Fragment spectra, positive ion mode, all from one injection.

Spectrum(Spectrum="S1", ParentMz=223.0961, Z="1+", peaks=[(55.0181, 11.9, "C3H3O+"), (56.9650, 11.5), (79.0541, 19.4, "C6H7+"), (81.0699, 12.9, "C6H9+"), (93.0697, 33.6, "C7H9+"), (97.0646, 14.1, "C6H9O+"), (107.0490, 22.4, "C7H7O+"), (107.0854, 30.4, "C8H11+"), (111.0440, 13.5, "C6H7O2+"), (117.0697, 21.9, "C9H9+"), (121.0646, 19.0, "C8H9O+"), (123.0439, 14.0, "C7H7O2+"), (123.0802, 24.8, "C8H11O+"), (135.0802, 57.0, "C9H11O+ (loss of C3H4O3)"), (139.0752, 43.4, "C8H11O2+ (loss of C4H4O2)"), (149.0229, 17.6, "C8H5O3+ (loss of C4H10O)"), (149.0597, 15.0, "C9H9O2+ (loss of C3H6O2)"), (152.0701, 12.3), (159.9689, 11.5), (163.0750, 25.8, "C10H11O2+ (loss of C2H4O2)"), (170.0407, 17.1), (177.0545, 55.3, "C10H9O3+ (loss of C2H6O)"), (177.0906, 26.2, "C11H13O2+ (loss of CH2O2)"), (177.1269, 25.9), (179.0280, 12.2), (179.0459, 13.7), (181.0854, 35.6, "C10H13O3+ (loss of C2H2O)"), (183.1013, 41.9), (190.0383, 13.0), (199.0437, 18.8), (200.0515, 13.2), (201.0067, 23.5), (205.0500, 15.7), (205.0854, 36.3, "C12H13O3+ (loss of H2O)"), (205.1200, 11.7), (223.0957, 100.0, "C12H15O4+ precursor")])
Annotation: Ion formula C12H15O4+; adduct and structure open. (p = 1.00). It comes off at 178 s.

Spectrum(Spectrum="S2", ParentMz=307.1170, Z="1+", peaks=[(55.0181, 9.8, "C3H3O+"), (55.0544, 8.1, "C4H7+"), (79.0541, 6.3, "C6H7+"), (83.0491, 6.7, "C5H7O+"), (83.0854, 5.3, "C6H11+"), (93.0698, 36.2, "C7H9+"), (95.0490, 11.3, "C6H7O+"), (97.0646, 14.4, "C6H9O+"), (111.0803, 98.5, "C7H11O+"), (121.0646, 40.8, "C8H9O+"), (123.0439, 19.1, "C7H7O2+"), (139.0752, 100.0, "C8H11O2+"), (157.0856, 10.5, "C8H13O3+"), (161.0595, 9.0, "C10H9O2+"), (163.0385, 8.1, "C9H7O3+"), (167.0336, 6.2, "C8H7O4+"), (169.0493, 7.9, "C8H9O4+"), (177.0544, 16.8, "C10H9O3+"), (187.0387, 14.5, "C11H7O3+"), (189.0544, 9.9, "C11H9O3+"), (191.0334, 7.7, "C10H7O4+"), (193.0495, 8.7, "C10H9O4+"), (205.0492, 85.4, "C11H9O4+"), (206.0527, 5.2), (215.1061, 7.5, "C14H15O2+ (loss of C2H4O4)"), (219.0646, 6.0, "C12H11O4+ (loss of C4H8O2)"), (225.0906, 5.3, "C15H13O2+ (loss of CH6O4)"), (229.0494, 7.9, "C13H9O4+ (loss of C3H10O2)"), (233.0440, 27.8, "C12H9O5+ (loss of C4H10O)"), (243.1012, 25.0, "C15H15O3+ (loss of CH2O2 + H2O)"), (247.0597, 64.4, "C13H11O5+ (loss of C3H8O)"), (261.1121, 6.6, "C15H17O4+ (loss of CH2O2)"), (271.0962, 22.3, "C16H15O4+ (loss of 2 H2O)"), (289.1066, 90.5, "C16H17O5+ (loss of H2O)"), (290.1102, 8.1), (307.1169, 40.1, "C16H19O6+ precursor")])
Annotation: Ion formula C16H19O6+; adduct and structure open. (p = 1.00). It comes off at 186 s.

Spectrum(Spectrum="S3", ParentMz=183.1014, Z="1+", peaks=[(55.0181, 0.6, "C3H3O+"), (55.0545, 4.1, "C4H7+"), (67.0543, 2.1, "C5H7+"), (71.0492, 0.6, "C4H7O+"), (72.9370, 0.6), (73.0648, 1.0, "C4H9O+"), (79.0542, 0.9, "C6H7+"), (81.0699, 1.1, "C6H9+"), (83.0490, 2.4, "C5H7O+"), (91.0541, 1.0, "C7H7+ (loss of C3H8O3)"), (93.0334, 2.1, "C6H5O+ (loss of C4H10O2)"), (93.0698, 2.6, "C7H9+ (loss of C3H6O3)"), (95.0491, 2.5, "C6H7O+ (loss of C4H8O2)"), (95.0854, 3.7, "C7H11+ (loss of C3H4O3)"), (97.0648, 1.2, "C6H9O+ (loss of C4H6O2)"), (105.0698, 0.7, "C8H9+ (loss of C2H6O3)"), (109.0647, 0.8, "C7H9O+ (loss of C3H6O2)"), (109.1011, 1.6, "C8H13+ (loss of C2H2O3)"), (111.0439, 12.8, "C6H7O2+ (loss of C4H8O)"), (113.9636, 2.7), (119.0854, 3.3, "C9H11+ (loss of CH2O2 + H2O)"), (123.0439, 13.1, "C7H7O2+ (loss of C3H8O)"), (123.0803, 7.1, "C8H11O+ (loss of C2H4O2)"), (124.0470, 0.6), (125.0596, 2.9, "C7H9O2+ (loss of C3H6O)"), (131.9740, 0.9), (137.0960, 4.0, "C9H13O+ (loss of CH2O2)"), (139.0753, 1.7, "C8H11O2+ (loss of C2H4O)"), (141.0544, 0.8, "C7H9O3+ (loss of C3H6)"), (141.9584, 0.7), (147.0802, 2.5, "C10H11O+ (loss of 2 H2O)"), (159.9693, 0.9), (165.0908, 13.3, "C10H13O2+ (loss of H2O)"), (166.0963, 0.7), (167.0700, 1.1, "C9H11O3+ (loss of CH4)"), (183.1014, 100.0, "C10H15O3+ precursor")])
Annotation: Ion formula C10H15O3+; adduct and structure open. (p = 1.00). It comes off at 178 s.

Spectrum(Spectrum="S4", ParentMz=219.1015, Z="1+", peaks=[(79.0542, 7.1, "C6H7+"), (81.0334, 16.4, "C5H5O+"), (93.0697, 7.2, "C7H9+"), (95.0854, 7.5, "C7H11+"), (105.0698, 10.8, "C8H9+"), (109.0646, 17.9, "C7H9O+"), (113.0231, 8.6, "C5H5O3+"), (117.0697, 6.6, "C9H9+"), (119.0853, 13.7, "C9H11+"), (121.0646, 11.3, "C8H9O+ (loss of C5H6O2)"), (121.1009, 8.4, "C9H13+ (loss of C4H2O3)"), (131.0853, 13.8, "C10H11+ (loss of C3H4O3)"), (133.1010, 29.6, "C10H13+ (loss of C3H2O3)"), (135.0802, 26.5, "C9H11O+ (loss of C4H4O2)"), (137.0959, 16.2, "C9H13O+ (loss of C4H2O2)"), (141.0544, 11.3, "C7H9O3+ (loss of C6H6)"), (145.0648, 10.2, "C10H9O+ (loss of C3H6O2)"), (145.1010, 25.3, "C11H13+ (loss of C2H2O3)"), (147.0803, 7.9, "C10H11O+ (loss of C3H4O2)"), (149.0958, 6.9, "C10H13O+ (loss of C3H2O2)"), (151.0751, 71.8, "C9H11O2+ (loss of C4H4O)"), (159.0801, 22.2, "C11H11O+ (loss of C2H4O2)"), (163.0750, 43.3, "C10H11O2+ (loss of C3H4O)"), (165.0908, 6.6, "C10H13O2+ (loss of C3H2O)"), (173.0586, 8.1, "C11H9O2+ (loss of C2H6O)"), (173.0957, 30.8, "C12H13O+ (loss of CH2O2)"), (175.0750, 16.5, "C11H11O2+ (loss of C2H4O)"), (176.0466, 8.2), (177.0542, 10.4, "C10H9O3+ (loss of C3H6)"), (177.0904, 17.4, "C11H13O2+ (loss of C2H2O)"), (191.0700, 91.6, "C11H11O3+ (loss of C2H4)"), (191.1057, 8.6, "C12H15O2+ (loss of CO)"), (192.0739, 6.9), (201.0520, 9.7), (201.0900, 21.5, "C13H13O2+ (loss of H2O)"), (219.0998, 100.0, "C13H15O3+ precursor")])
Annotation: Ion formula C13H15O3+; adduct and structure open. (p = 1.00). It comes off at 177 s.

Spectrum(Spectrum="S5", ParentMz=281.1015, Z="1+", peaks=[(69.0699, 4.8, "C5H9+"), (71.0491, 3.5), (81.0698, 4.8, "C6H9+"), (83.0854, 4.4, "C6H11+"), (86.0963, 6.8), (95.0490, 2.9), (95.0854, 4.6, "C7H11+"), (97.1010, 4.3, "C7H13+"), (120.0806, 8.9), (121.0840, 8.0), (136.0756, 7.1), (153.0545, 3.6), (156.0766, 4.2), (163.0751, 7.0, "C10H11O2+"), (177.0544, 11.6, "C10H9O3+"), (181.0494, 6.2, "C9H9O4+"), (189.0908, 2.6), (191.0700, 39.1, "C11H11O3+ (loss of C3H6O3)"), (193.0493, 9.6, "C10H9O4+ (loss of C4H8O2)"), (203.0336, 10.3, "C11H7O4+ (loss of C3H10O2)"), (205.0493, 10.3, "C11H9O4+ (loss of C3H8O2)"), (207.0649, 15.5, "C11H11O4+ (loss of C3H6O2)"), (217.0856, 11.2, "C13H13O3+ (loss of CH2O2 + H2O)"), (219.0649, 64.9, "C12H11O4+ (loss of C2H6O2)"), (220.0687, 4.8), (221.0445, 8.7, "C11H9O5+ (loss of C3H8O)"), (221.0800, 7.0, "C12H13O4+ (loss of C2H4O2)"), (227.0183, 2.9), (235.0966, 5.2, "C13H15O4+ (loss of CH2O2)"), (245.0805, 18.1, "C14H13O4+ (loss of 2 H2O)"), (245.2260, 3.9), (249.0397, 3.3), (263.0910, 100.0, "C14H15O5+ (loss of H2O)"), (263.2362, 2.8), (264.0945, 7.5), (281.1005, 15.6, "C14H17O6+ precursor")])
Annotation: Likely formula C14H16O6 ([M+H]+, ion C14H17O6+). (p = 0.95). It comes off at 181 s.

Spectrum(Spectrum="S6", ParentMz=226.1070, Z="1+", peaks=[(95.0854, 2.5), (101.0596, 4.0, "C5H9O2+"), (107.0490, 2.6), (107.0853, 2.2), (108.0443, 4.9, "C6H6NO+"), (119.0853, 2.1), (123.0439, 7.1, "C7H7O2+"), (123.0803, 2.4), (135.0802, 2.8), (139.0751, 2.1), (147.0803, 2.5), (149.0959, 2.3), (150.0910, 2.9), (151.0729, 3.6), (163.0726, 12.4), (165.0896, 10.6), (167.0699, 3.2), (169.0730, 18.3, "C8H11NO3+•"), (180.1016, 29.6, "C10H14NO2+ (loss of CH2O2)"), (184.0965, 100.0, "C9H14NO3+ (loss of C2H2O)"), (185.0998, 4.9), (198.1121, 3.1), (207.0648, 3.8), (207.0988, 2.1), (208.0422, 4.0), (208.0962, 8.3, "C11H14NO3+ (loss of H2O)"), (209.1164, 2.2), (226.1062, 5.0, "C11H16NO4+ precursor")])
Annotation: Likely formula C11H15NO4 ([M+H]+, ion C11H16NO4+). (p = 0.90). It comes off at 172 s.

Spectrum(Spectrum="S7", ParentMz=338.1227, Z="1+", peaks=[(69.0698, 46.0, "C5H9+"), (71.0491, 18.1, "C4H7O+"), (73.0647, 5.4, "C4H9O+"), (93.0697, 19.8, "C7H9+"), (95.0490, 64.6, "C6H7O+"), (95.0853, 11.0, "C7H11+"), (97.0646, 40.7, "C6H9O+"), (99.0802, 7.6, "C6H11O+"), (111.0802, 8.7, "C7H11O+"), (115.0752, 31.6, "C6H11O2+"), (123.0438, 13.1, "C7H7O2+"), (125.0595, 14.5, "C7H9O2+"), (129.0907, 5.4, "C7H13O2+"), (139.0751, 13.1, "C8H11O2+"), (151.0387, 11.2, "C8H7O3+"), (153.0405, 6.4), (157.0855, 5.3, "C8H13O3+"), (165.0542, 6.7, "C9H9O3+"), (167.0336, 49.4, "C8H7O4+"), (171.1012, 7.2, "C9H15O3+"), (175.0386, 8.0, "C10H7O3+"), (177.0541, 5.2, "C10H9O3+"), (193.0492, 27.5, "C10H9O4+"), (195.0285, 41.1, "C9H7O5+"), (197.0919, 10.8), (203.0336, 46.0, "C11H7O4+"), (205.0493, 10.0, "C11H9O4+"), (221.0442, 8.3, "C11H9O5+"), (229.0856, 5.6, "C14H13O3+"), (233.0439, 6.7, "C12H9O5+"), (257.0803, 24.4, "C15H13O4+ (loss of CH7NO3)"), (275.0909, 58.2, "C15H15O5+ (loss of CH5NO2)"), (285.0752, 19.0, "C16H13O5+ (loss of 2 H2O + NH3)"), (303.0857, 100.0, "C16H15O6+ (loss of H2O + NH3)"), (304.0893, 9.7), (321.0962, 50.5, "C16H17O7+ (loss of NH3)")])
Annotation: Ion formula C16H20NO7+; adduct and structure open. (p = 1.00). It comes off at 176 s.

Spectrum(Spectrum="S8", ParentMz=113.0595, Z="1+", peaks=[(53.0025, 1.8), (57.0338, 1.9), (67.0543, 8.2, "C5H7+ (loss of CH2O2)"), (68.0495, 6.4), (69.0335, 62.0, "C4H5O+ (loss of C2H4O)"), (69.0699, 4.0, "C5H9+ (loss of CO2)"), (70.0287, 8.7), (70.0366, 1.7), (70.0651, 2.0), (71.0491, 5.8, "C4H7O+ (loss of C2H2O)"), (72.9371, 3.1), (79.0542, 4.7), (85.0647, 2.9, "C5H9O+ (loss of CO)"), (86.0600, 1.4), (90.9475, 2.1), (95.0490, 7.1, "C6H7O+ (loss of H2O)"), (95.0854, 2.4), (96.0079, 5.6), (96.0442, 1.3), (96.0806, 7.7), (97.0646, 1.5), (113.0595, 100.0, "C6H9O2+ precursor")])
Annotation: Ion formula C6H9O2+; adduct and structure open. May be an in-source fragment. (p = 1.00). It comes off at 175 s.

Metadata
Study organism: Alternaria
Instrument: Q Exactive
Study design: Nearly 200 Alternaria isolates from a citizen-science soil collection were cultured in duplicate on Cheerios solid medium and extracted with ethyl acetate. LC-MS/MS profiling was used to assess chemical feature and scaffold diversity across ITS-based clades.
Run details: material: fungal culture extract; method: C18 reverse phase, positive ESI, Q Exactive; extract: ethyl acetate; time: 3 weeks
Data set: Chemical and Genetic Fungal Diversity
